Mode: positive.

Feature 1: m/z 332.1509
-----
ion at 105.0343, 29 [C7H5O+ benzoyl]
ion at 149.0604, 100 [C9H9O2+]
ion at 150.0633, 11
-----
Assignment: Diethylene glycol dibenzoate, O=C(OCCOCCOC(=O)c1ccccc1)c1ccccc1; C18H18O5, [M+NH4]+. No standard was run. Confidence 0.97. tR 2.2 min.
Chance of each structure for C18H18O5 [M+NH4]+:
Diethylene glycol dibenzoate, O=C(OCCOCCOC(=O)c1ccccc1)c1ccccc1: 97%
none of these: 3%

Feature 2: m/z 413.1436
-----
ion at 105.0370, 3
ion at 120.0672, 5 [C4H10NO3+]
ion at 136.0623, 100
ion at 137.0648, 7
ion at 149.0603, 8
ion at 162.0414, 61
ion at 163.0429, 7
ion at 215.0238, 5
ion at 281.0993, 32
-----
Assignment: C15H20N6O8, seen as [M+H]+. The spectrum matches N6-Threonylcarbamoyladenosine, c1nc2c(NC(=O)NC(C(=O)O)C(C)O)ncnc2n1C1OC(CO)C(O)C1O (MSI level 2). tR 2.3 min.

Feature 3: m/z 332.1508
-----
ion at 105.0350, 25 [C7H5O+ benzoyl]
ion at 106.0381, 2
ion at 116.1080, 9
ion at 123.1174, 2
ion at 149.0605, 100 [C9H9O2+]
ion at 150.0637, 10
ion at 215.0237, 2
-----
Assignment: Diethylene glycol dibenzoate, O=C(OCCOCCOC(=O)c1ccccc1)c1ccccc1; C18H18O5, [M+NH4]+. No standard was run. Likely class: Benzene and substituted derivatives. Confidence 0.97. tR 2.9 min.
Chance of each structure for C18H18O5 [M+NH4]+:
Diethylene glycol dibenzoate, O=C(OCCOCCOC(=O)c1ccccc1)c1ccccc1: 97%
none of these: 3%

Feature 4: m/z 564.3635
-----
ion at 89.0616, 65 [C4H9O2+]
ion at 131.0719, 5 [C6H11O3+]
ion at 133.0868, 100 [C6H13O3+]
ion at 134.0909, 7
ion at 175.0963, 5 [C8H15O4+]
ion at 177.1137, 45 [C8H17O4+]
ion at 221.1394, 8 [C10H21O5+]
ion at 249.1124, 6
ion at 267.1590, 8
ion at 301.1330, 5
ion at 337.1062, 11
ion at 547.3343, 19 [C24H51O13+ loss of NH3]
ion at 548.3392, 4
ion at 564.3673, 4 [C24H54NO13+ precursor]
-----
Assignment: Tentative: dodecaethylene glycol (C24H50O13, [M+NH4]+), OCCOCCOCCOCCOCCOCCOCCOCCOCCOCCOCCOCCO, or a close isomer. tR 3.3 min.

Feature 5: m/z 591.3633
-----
ion at 87.0457, 8 [C4H7O2+]
ion at 89.0614, 83 [C4H9O2+]
ion at 90.0654, 6
ion at 131.0716, 7 [C6H11O3+]
ion at 133.0872, 100 [C6H13O3+]
ion at 134.0897, 9
ion at 175.0991, 6 [C8H15O4+]
ion at 177.1138, 35 [C8H17O4+]
ion at 221.1383, 6 [C10H21O5+]
ion at 267.1574, 17
ion at 337.1076, 8
ion at 349.1617, 4
ion at 351.1808, 5
ion at 365.1391, 4
-----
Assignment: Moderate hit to HO-PEG13-OH, OCCOCCOCCOCCOCCOCCOCCOCCOCCOCCOCCOCCOCCO; C26H54O14 as [M+H]+. The formula is firmer than the structure. tR 3.4 min.

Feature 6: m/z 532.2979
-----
ion at 126.0230, 47 [C2H8NO3S+]
ion at 208.0657, 28 [C7H14NO4S+]
ion at 211.1498, 12 [C16H19+]
ion at 227.1445, 20 [C16H19O+]
ion at 253.1610, 14
ion at 317.2292, 36
ion at 335.2394, 100
ion at 336.2420, 25
ion at 353.2507, 23
ion at 368.2610, 13
ion at 386.2726, 16
ion at 460.2542, 93 [C26H38NO4S+ loss of H8O4]
ion at 461.2586, 27
ion at 478.2651, 33 [C26H40NO5S+ loss of 3 H2O]
-----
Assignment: Likely formula C26H45NO8S ([M+H]+, ion C26H46NO8S+). Confidence 0.97. tR 3.6 min.
Chance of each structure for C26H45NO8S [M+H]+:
CC(CCC(=O)NCCS(=O)(=O)O)C1CCC2(O)C3C(O)CC4CC(O)CC(O)C4(C)C3CCC12C: 4%
CC(CCC(=O)NCCS(=O)(=O)O)C1CCC2C3C(O)C(O)C4CC(O)CCC4(C)C3CC(O)C12C (in silico): 3%
CC(CCC(=O)NCCS(=O)(=O)O)C1CCC2C3C(O)CC4CC(O)CC(O)C4(C)C3CC(O)C12C (in silico): 3%
none of these: 90%

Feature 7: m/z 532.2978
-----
ion at 89.0620, 27
ion at 126.0233, 65 [C2H8NO3S+]
ion at 133.0872, 43
ion at 177.1132, 22
ion at 208.0653, 34 [C7H14NO4S+]
ion at 227.1438, 19 [C16H19O+]
ion at 229.1599, 17 [C16H21O+]
ion at 317.2290, 21
ion at 335.2389, 100
ion at 336.2427, 22
ion at 353.2505, 54
ion at 460.2547, 59 [C26H38NO4S+ loss of H8O4]
ion at 461.2574, 18
ion at 478.2664, 43 [C26H40NO5S+ loss of 3 H2O]
-----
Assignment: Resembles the [M+H]+ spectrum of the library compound (CC(CCC(=O)NCCS(=O)(=O)O)C1CCC2C3C(O)CC4CC(=O)CCC4(C)C3CC(O)C12C, m/z 514.2833); the precursor differs by +H2O. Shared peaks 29, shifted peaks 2. Ion formula C26H46NO8S+. The formula is firmer than the structure. tR 3.9 min.

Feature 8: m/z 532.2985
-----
ion at 126.0234, 54 [C2H8NO3S+]
ion at 208.0649, 27 [C7H14NO4S+]
ion at 211.1486, 12 [C16H19+]
ion at 227.1432, 22 [C16H19O+]
ion at 229.1599, 19 [C16H21O+]
ion at 253.1607, 17
ion at 317.2290, 36
ion at 335.2393, 100
ion at 336.2439, 28
ion at 353.2506, 40
ion at 460.2545, 85 [C26H38NO4S+ loss of H8O4]
ion at 461.2585, 23
ion at 478.2659, 57 [C26H40NO5S+ loss of 3 H2O]
ion at 479.2685, 18
-----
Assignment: Likely formula C26H45NO8S ([M+H]+, ion C26H46NO8S+). Likely class: Steroids and steroid derivatives. Confidence 0.97. tR 4.0 min.
Chance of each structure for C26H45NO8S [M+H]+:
CC(CCC(=O)NCCS(=O)(=O)O)C1CCC2(O)C3C(O)CC4CC(O)CC(O)C4(C)C3CCC12C: 4%
CC(CCC(=O)NCCS(=O)(=O)O)C1CCC2C3C(O)C(O)C4CC(O)CCC4(C)C3CC(O)C12C (in silico): 3%
CC(CCC(=O)NCCS(=O)(=O)O)C1CCC2C3C(O)CC4CC(O)CC(O)C4(C)C3CC(O)C12C (in silico): 3%
none of these: 90%

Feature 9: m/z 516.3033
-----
ion at 126.0232, 100 [C2H8NO3S+]
ion at 159.1180, 23 [C12H15+]
ion at 161.1340, 18 [C12H17+]
ion at 199.1494, 13 [C15H19+]
ion at 208.0652, 14 [C7H14NO4S+]
ion at 319.2444, 17
ion at 337.2549, 49
ion at 338.2586, 14
ion at 355.2660, 43
ion at 356.2693, 12
ion at 462.2710, 46 [C26H40NO4S+ loss of 3 H2O]
ion at 463.2742, 15
ion at 480.2818, 38 [C26H42NO5S+ loss of 2 H2O]
ion at 481.2858, 13
-----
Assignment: [M+H]+ of taurohyocholic acid (C26H45NO7S); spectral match. CC(CCC(=O)NCCS(=O)(=O)O)C1CCC2C3C(O)C(O)C4CC(O)CCC4(C)C3CCC12C. tR 4.2 min.

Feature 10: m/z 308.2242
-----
ion at 109.1024, 2
ion at 122.0608, 4 [C7H8NO+]
ion at 123.0709, 4
ion at 136.0764, 6 [C8H10NO+]
ion at 137.0857, 3
ion at 149.0937, 3
ion at 178.1242, 3 [C11H16NO+]
ion at 179.1314, 11
ion at 192.1391, 4 [C12H18NO+]
ion at 262.2189, 12 [C17H28NO+ loss of CH2O2]
ion at 272.1976, 3
ion at 290.2134, 81 [C18H28NO2+ loss of H2O]
ion at 291.2158, 14
ion at 308.2248, 100 [C18H30NO3+ precursor]
-----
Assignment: Likely formula C18H29NO3 ([M+H]+, ion C18H30NO3+). Likely class: Pyridines and derivatives. Confidence 0.98. tR 4.3 min.

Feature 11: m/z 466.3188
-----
ion at 147.1171, 23 [C11H15+]
ion at 158.0807, 24 [C7H12NO3+]
ion at 159.1178, 37 [C12H15+]
ion at 161.1328, 46 [C12H17+]
ion at 173.1325, 26 [C13H17+]
ion at 199.1476, 23 [C15H19+]
ion at 319.2431, 53 [C24H31+]
ion at 337.2530, 100 [C24H33O+]
ion at 338.2565, 28
ion at 355.2648, 56 [C24H35O2+]
ion at 406.1760, 22
ion at 412.2870, 72 [C26H38NO3+ loss of 3 H2O]
ion at 413.2913, 21
ion at 430.2968, 52 [C26H40NO4+ loss of 2 H2O]
-----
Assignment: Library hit: glycohyocholic acid; C26H43NO6; [M+H]+; CC(CCC(=O)NCC(=O)O)C1CCC2C3C(O)C(O)C4CC(O)CCC4(C)C3CCC12C. tR 4.6 min.

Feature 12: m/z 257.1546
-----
ion at 85.0300, 41 [C4H5O2+]
ion at 91.0558, 10 [C7H7+]
ion at 103.0401, 7
ion at 105.0345, 100 [C7H5O+]
ion at 105.0705, 19 [C8H9+]
ion at 106.0375, 11
ion at 119.0868, 10 [C9H11+]
ion at 144.1026, 23
ion at 162.1129, 49
ion at 163.0761, 45 [C10H11O2+ loss of C7H10]
ion at 164.0793, 11
ion at 179.0017, 9
ion at 197.0130, 22
ion at 215.0230, 31
-----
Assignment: The ion is C17H21O2+. Confidence 0.98. tR 4.7 min.

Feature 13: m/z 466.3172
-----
ion at 158.0820, 21 [C7H12NO3+]
ion at 159.1173, 11 [C12H15+]
ion at 199.1485, 17 [C15H19+]
ion at 209.1328, 21 [C16H17+]
ion at 211.1487, 10 [C16H19+]
ion at 213.1640, 18 [C16H21+]
ion at 227.1436, 26 [C16H19O+]
ion at 227.1795, 14 [C17H23+]
ion at 319.2427, 34 [C24H31+]
ion at 320.2466, 9
ion at 337.2532, 74 [C24H33O+]
ion at 338.2559, 18
ion at 412.2856, 100 [C26H38NO3+ loss of 3 H2O]
ion at 413.2896, 27
-----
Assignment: Putatively glycocholic acid (C26H43NO6, [M+H]+): CC(CCC(=O)NCC(=O)O)C1CCC2C3C(O)CC4CC(O)CCC4(C)C3CC(O)C12C The spectrum does not separate it from glycohyocholic acid (CC(CCC(=O)NCC(=O)O)C1CCC2C3C(O)C(O)C4CC(O)CCC4(C)C3CCC12C). tR 4.8 min.

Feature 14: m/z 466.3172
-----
ion at 158.0818, 27 [C7H12NO3+]
ion at 159.1178, 15 [C12H15+]
ion at 199.1482, 17 [C15H19+]
ion at 209.1322, 25 [C16H17+]
ion at 211.1483, 14 [C16H19+]
ion at 213.1642, 27 [C16H21+]
ion at 227.1431, 33 [C16H19O+]
ion at 227.1799, 18
ion at 295.2423, 14
ion at 319.2424, 39 [C24H31+]
ion at 337.2534, 86 [C24H33O+]
ion at 338.2574, 22
ion at 412.2863, 100 [C26H38NO3+ loss of 3 H2O]
ion at 413.2889, 33
-----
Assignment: [M+H]+ of C26H43NO6. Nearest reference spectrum glycocholic acid, CC(CCC(=O)NCC(=O)O)C1CCC2C3C(O)CC4CC(O)CCC4(C)C3CC(O)C12C; the fit is partial, so an isomer is as likely. The isomer glycohyocholic acid (CC(CCC(=O)NCC(=O)O)C1CCC2C3C(O)C(O)C4CC(O)CCC4(C)C3CCC12C) fits about as well. tR 4.8 min.

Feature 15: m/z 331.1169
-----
ion at 105.0342, 28 [C7H5O+]
ion at 121.0285, 73 [C7H5O2+]
ion at 122.0312, 6
ion at 149.0597, 100 [C9H9O2+]
ion at 150.0625, 7
ion at 165.0542, 76 [C9H9O3+]
ion at 166.0578, 5
-----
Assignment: Likely formula C18H18O6 ([M+H]+, ion C18H19O6+). Confidence 1.00. tR 5.2 min.
Chance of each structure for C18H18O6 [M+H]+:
O=C(OCCOCCOC(=O)c1ccc(O)cc1)c1ccccc1 (in silico): 17%
O=C(OCCOCCOC(=O)c1ccccc1O)c1ccccc1 (in silico): 6%
none of these: 77%

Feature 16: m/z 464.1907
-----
ion at 105.0343, 13 [C7H5O+]
ion at 126.0214, 4
ion at 149.0232, 33 [C8H5O3+]
ion at 149.0595, 100 [C9H9O2+]
ion at 150.0270, 4
ion at 150.0632, 9
ion at 193.0856, 7 [C11H13O3+]
ion at 208.0664, 2
ion at 233.0789, 4
ion at 342.0972, 2
ion at 461.2569, 3
-----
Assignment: Likely formula C23H26O9 ([M+NH4]+, ion C23H30NO9+). Confidence 0.96. tR 5.2 min.
Chance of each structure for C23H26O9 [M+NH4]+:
O=C(OCCOCCOC(=O)c1ccccc1C(=O)OCCOCCO)c1ccccc1 (in silico): 23%
none of these: 77%

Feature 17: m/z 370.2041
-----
ion at 81.0707, 15 [C6H9+]
ion at 91.0552, 31 [C7H7+]
ion at 93.0707, 16 [C7H9+]
ion at 95.0858, 20 [C7H11+]
ion at 105.0697, 43 [C8H9+]
ion at 119.0859, 63 [C9H11+]
ion at 132.0108, 100 [C4H6NO2S+]
ion at 133.1011, 54 [C10H13+]
ion at 147.1160, 25 [C11H15+]
ion at 189.1635, 62 [C14H21+]
ion at 264.1775, 16
ion at 310.1823, 44 [C17H28NO2S+ loss of C2H4O2]
ion at 324.1983, 35 [C18H30NO2S+ loss of CH2O2]
ion at 370.2047, 20 [C19H32NO4S+ precursor]
-----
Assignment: Likely formula C19H31NO4S ([M+H]+, ion C19H32NO4S+). Confidence 0.96. tR 5.2 min.

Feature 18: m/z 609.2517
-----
ion at 143.0862, 9 [C11H11+]
ion at 169.1014, 5
ion at 227.1428, 22
ion at 228.1447, 5
ion at 309.1437, 5 [C18H22NaO3+]
ion at 337.1042, 10
ion at 369.1640, 8
ion at 429.1867, 11 [C22H30NaO7+]
ion at 430.1895, 5
ion at 489.2083, 33
ion at 490.2102, 7
ion at 549.2296, 54 [C26H38NaO11+ loss of C2H4O2]
ion at 550.2313, 20
ion at 609.2506, 100 [C28H42NaO13+ precursor]
-----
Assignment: Likely formula C28H42O13 ([M+Na]+, ion C28H42NaO13+). Confidence 0.95. tR 5.3 min.

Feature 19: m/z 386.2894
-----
ion at 85.0293, 48 [C4H5O2+]
ion at 95.0851, 28 [C7H11+]
ion at 109.1019, 25 [C8H13+]
ion at 144.1011, 15 [C7H14NO2+]
ion at 145.0506, 12 [C6H9O4+]
ion at 165.1628, 16 [C12H21+]
ion at 183.1726, 17
ion at 184.1799, 7
ion at 189.1620, 7
ion at 229.1068, 22 [C11H17O5+]
ion at 230.1130, 23
ion at 231.1193, 9
ion at 293.0686, 7
ion at 386.2892, 100 [C21H40NO5+ precursor]
-----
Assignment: acylcarnitine; CAR 14:1;O; C21H39NO5; [M+H]+. tR 5.4 min.

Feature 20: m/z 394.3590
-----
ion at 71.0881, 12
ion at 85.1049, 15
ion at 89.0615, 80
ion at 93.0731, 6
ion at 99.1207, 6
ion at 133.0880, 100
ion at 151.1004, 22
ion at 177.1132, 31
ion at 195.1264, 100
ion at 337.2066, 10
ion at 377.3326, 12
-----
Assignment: Likely formula C21H44O5 ([M+NH4]+, ion C21H48NO5+). Confidence 0.96. tR 7.7 min.
Chance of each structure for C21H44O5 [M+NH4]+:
2-[2-[2-(2-tridecoxyethoxy)ethoxy]ethoxy]ethanol, CCCCCCCCCCCCCOCCOCCOCCOCCO: 13%
2-[2-[2-(2-tridecan-7-yloxyethoxy)ethoxy]ethoxy]ethanol, CCCCCCC(CCCCCC)OCCOCCOCCOCCO: 6%
CCCCCCCCCCCC(C)OCCOCCOCCOCCO (in silico): 4%
none of these: 77%

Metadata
Source: Homo sapiens
Mass spectrometer: maXis
Study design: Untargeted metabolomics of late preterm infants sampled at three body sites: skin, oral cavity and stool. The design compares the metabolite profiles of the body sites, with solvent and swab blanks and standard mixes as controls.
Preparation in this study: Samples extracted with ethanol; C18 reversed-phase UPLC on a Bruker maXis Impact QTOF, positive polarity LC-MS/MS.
This injection: method: C18 RP-UPLC maXis Impact positive mode; material: feces; clinical group: healthy late preterm infant
